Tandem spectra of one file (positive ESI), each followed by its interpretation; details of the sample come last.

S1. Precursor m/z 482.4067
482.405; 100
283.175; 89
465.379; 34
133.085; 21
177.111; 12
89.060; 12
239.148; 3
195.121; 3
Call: Fragment formulas: 465.379 C25H53O7+, 283.175 C12H27O7+. Ion C25H56NO7+, likely [M+NH4]+ of C25H52O7; structure open. Likely class: Organooxygen compounds. It comes off at 2.1 min.
Ranked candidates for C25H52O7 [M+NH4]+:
- CCCCCCCCCCCCCOCCOCCOCCOCCOCCOCCO (0.22)
- CCCCCCCCCCCC(C)OCCOCCOCCOCCOCCOCCO (in silico) (0.10)
- none of these (0.68)

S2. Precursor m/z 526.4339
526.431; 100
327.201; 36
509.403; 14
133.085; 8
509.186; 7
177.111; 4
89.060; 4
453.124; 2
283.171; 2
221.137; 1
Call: Ion C27H60NO8+, likely [M+NH4]+ of C27H56O8; structure open. Likely class: Organooxygen compounds. It comes off at 2.1 min.

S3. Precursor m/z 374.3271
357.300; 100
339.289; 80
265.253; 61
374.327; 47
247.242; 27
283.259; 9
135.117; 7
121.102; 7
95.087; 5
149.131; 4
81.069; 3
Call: Lipid MG 18:1 (C21H40O4, [M+NH4]+); chains and positions are not fixed. It comes off at 3.0 min.

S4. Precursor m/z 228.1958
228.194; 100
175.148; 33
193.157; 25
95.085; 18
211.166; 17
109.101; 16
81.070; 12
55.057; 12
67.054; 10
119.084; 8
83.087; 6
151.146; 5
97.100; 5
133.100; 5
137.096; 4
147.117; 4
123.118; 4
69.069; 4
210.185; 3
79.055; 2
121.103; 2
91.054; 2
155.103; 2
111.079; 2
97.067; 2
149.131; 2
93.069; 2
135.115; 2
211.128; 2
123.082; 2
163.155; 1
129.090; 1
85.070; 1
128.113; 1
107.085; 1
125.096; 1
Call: Ion formula C13H26NO2+; adduct and structure open. Likely class: Fatty Acyls. It comes off at 3.0 min.

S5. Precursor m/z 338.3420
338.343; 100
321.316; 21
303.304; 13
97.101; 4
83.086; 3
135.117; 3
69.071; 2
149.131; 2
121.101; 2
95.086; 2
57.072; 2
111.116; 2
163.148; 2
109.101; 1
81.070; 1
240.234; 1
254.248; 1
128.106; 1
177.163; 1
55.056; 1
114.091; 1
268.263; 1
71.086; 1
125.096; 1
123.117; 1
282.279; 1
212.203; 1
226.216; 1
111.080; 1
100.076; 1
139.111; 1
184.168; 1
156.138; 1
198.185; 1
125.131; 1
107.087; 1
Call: The precursor loses H3N (ammonia) to 321.316. Lipid FA 22:1 amide (C22H43NO, [M+H]+), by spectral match. (fatty acid amide). It comes off at 4.5 min.

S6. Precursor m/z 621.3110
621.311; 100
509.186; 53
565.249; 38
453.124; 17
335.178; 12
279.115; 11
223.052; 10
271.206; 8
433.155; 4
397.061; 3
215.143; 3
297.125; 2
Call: Ion C33H51O7P2+, likely [M+H]+ of C33H50O7P2; structure open. Likely class: Benzene and substituted derivatives. It comes off at 4.7 min.
Ranked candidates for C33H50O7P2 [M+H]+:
- CC(C)(C)c1ccc(OP2OCC3(CO2)COP(=O)(Oc2ccc(C(C)(C)C)cc2C(C)(C)C)OC3)c(C(C)(C)C)c1 (0.30)
- CC(C)(C)c1ccc(OP2(=O)OCC3(CO2)COP(=O)(c2ccc(C(C)(C)C)cc2C(C)(C)C)OC3)c(C(C)(C)C)c1 (in silico) (0.04)
- none of these (0.66)

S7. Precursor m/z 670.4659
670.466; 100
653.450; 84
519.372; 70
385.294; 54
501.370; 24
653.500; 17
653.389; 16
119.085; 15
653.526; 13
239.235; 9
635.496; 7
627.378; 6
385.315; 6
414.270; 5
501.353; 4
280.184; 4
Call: No confident match or formula. It comes off at 5.1 min.

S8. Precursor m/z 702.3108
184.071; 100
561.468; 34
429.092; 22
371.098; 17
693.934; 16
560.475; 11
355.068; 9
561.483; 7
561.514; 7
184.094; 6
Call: No confident match or formula. It comes off at 5.8 min.

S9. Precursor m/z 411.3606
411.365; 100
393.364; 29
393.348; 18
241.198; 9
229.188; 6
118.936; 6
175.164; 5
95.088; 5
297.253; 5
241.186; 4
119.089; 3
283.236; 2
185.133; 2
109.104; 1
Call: Unassigned. It comes off at 5.9 min.

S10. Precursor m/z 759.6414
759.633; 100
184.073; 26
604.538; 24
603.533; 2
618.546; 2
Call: [M+H]+ of SM 38:1;O2, C43H87N2O6P (rule-based lipid annotation). It comes off at 6.9 min.

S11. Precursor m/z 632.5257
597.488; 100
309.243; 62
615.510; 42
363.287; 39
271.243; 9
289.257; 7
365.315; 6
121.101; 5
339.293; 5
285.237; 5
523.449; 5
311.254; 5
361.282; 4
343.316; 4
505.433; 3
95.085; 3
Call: Peaks explained: 597.488 C39H65O4+, 523.449 C36H59O2+, 363.287 C23H39O3+, 309.243 C19H33O3+, 271.243 C20H31+, 121.101 C9H13+. Lipid: DG 16:2_20:3 (C39H66O5, [M+NH4]+). It comes off at 7.4 min.

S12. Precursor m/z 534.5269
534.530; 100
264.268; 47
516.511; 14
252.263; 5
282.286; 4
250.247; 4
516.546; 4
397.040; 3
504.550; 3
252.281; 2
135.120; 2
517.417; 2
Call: Lipid: Cer 18:1;O2/17:0 (C35H69NO3, [M+H-H2O]+). It comes off at 7.4 min.

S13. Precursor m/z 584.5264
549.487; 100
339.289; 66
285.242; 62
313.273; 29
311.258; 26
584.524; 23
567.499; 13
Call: Fragment formulas: 549.487 C35H65O4+, 339.289 C21H39O3+, 313.273 C19H37O3+, 285.242 C17H33O3+. Fragments are those of a diacylglycerol. Mass fits DG 32:1, C35H66O5, as [M+NH4]+. It comes off at 7.4 min.

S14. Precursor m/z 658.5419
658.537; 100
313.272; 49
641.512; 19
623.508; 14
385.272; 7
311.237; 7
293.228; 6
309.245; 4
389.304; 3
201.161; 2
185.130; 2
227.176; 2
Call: Peaks explained: 641.512 C41H69O5+, 385.272 C25H37O3+, 313.272 C19H37O3+, 311.237 C22H31O+. Lipid: DG 16:0_22:6 (C41H68O5, [M+NH4]+). It comes off at 7.5 min.

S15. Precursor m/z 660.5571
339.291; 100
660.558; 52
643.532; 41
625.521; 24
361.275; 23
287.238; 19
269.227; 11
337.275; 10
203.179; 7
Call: Level 3: DG 18:1_20:4 | C41H70O5 | [M+NH4]+. It comes off at 7.6 min.

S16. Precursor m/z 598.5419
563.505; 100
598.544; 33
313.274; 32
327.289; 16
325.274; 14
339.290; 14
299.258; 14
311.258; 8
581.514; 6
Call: diacylglycerol; DG 33:1; C36H68O5; [M+NH4]+. It comes off at 7.8 min.

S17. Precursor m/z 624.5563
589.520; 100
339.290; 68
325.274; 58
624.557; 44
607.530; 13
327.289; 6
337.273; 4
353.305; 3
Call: Fragments: 589.520 C38H69O4+, 339.290 C21H39O3+, 325.274 C20H37O3+. Fragments are those of a diacylglycerol. Mass fits DG 17:1_18:1, C38H70O5, as [M+NH4]+. It comes off at 7.8 min.

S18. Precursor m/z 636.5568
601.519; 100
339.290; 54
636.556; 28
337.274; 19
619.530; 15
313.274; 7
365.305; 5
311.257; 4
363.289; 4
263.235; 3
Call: Peaks explained: 619.530 C39H71O5+, 601.519 C39H69O4+, 365.305 C23H41O3+, 339.290 C21H39O3+, 337.274 C21H37O3+, 313.274 C19H37O3+. Head-group and chain ions give diacylglycerol: DG 18:1_18:2, C39H70O5, [M+NH4]+. It comes off at 7.8 min.

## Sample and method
Study design: Huh-7 (HuH-7 Lok) hepatoma cells with stable overexpression or shRNA knockdown of NAFLD-associated genes (GCKR, PPP1R3B, TM6SF2) were lipid-starved and loaded with oleic acid. Untargeted lipidomics compares each modified line with its vector or non-targeting control.
Method: positive mode QTOF lipidomics
Run type: pooled QC
Title: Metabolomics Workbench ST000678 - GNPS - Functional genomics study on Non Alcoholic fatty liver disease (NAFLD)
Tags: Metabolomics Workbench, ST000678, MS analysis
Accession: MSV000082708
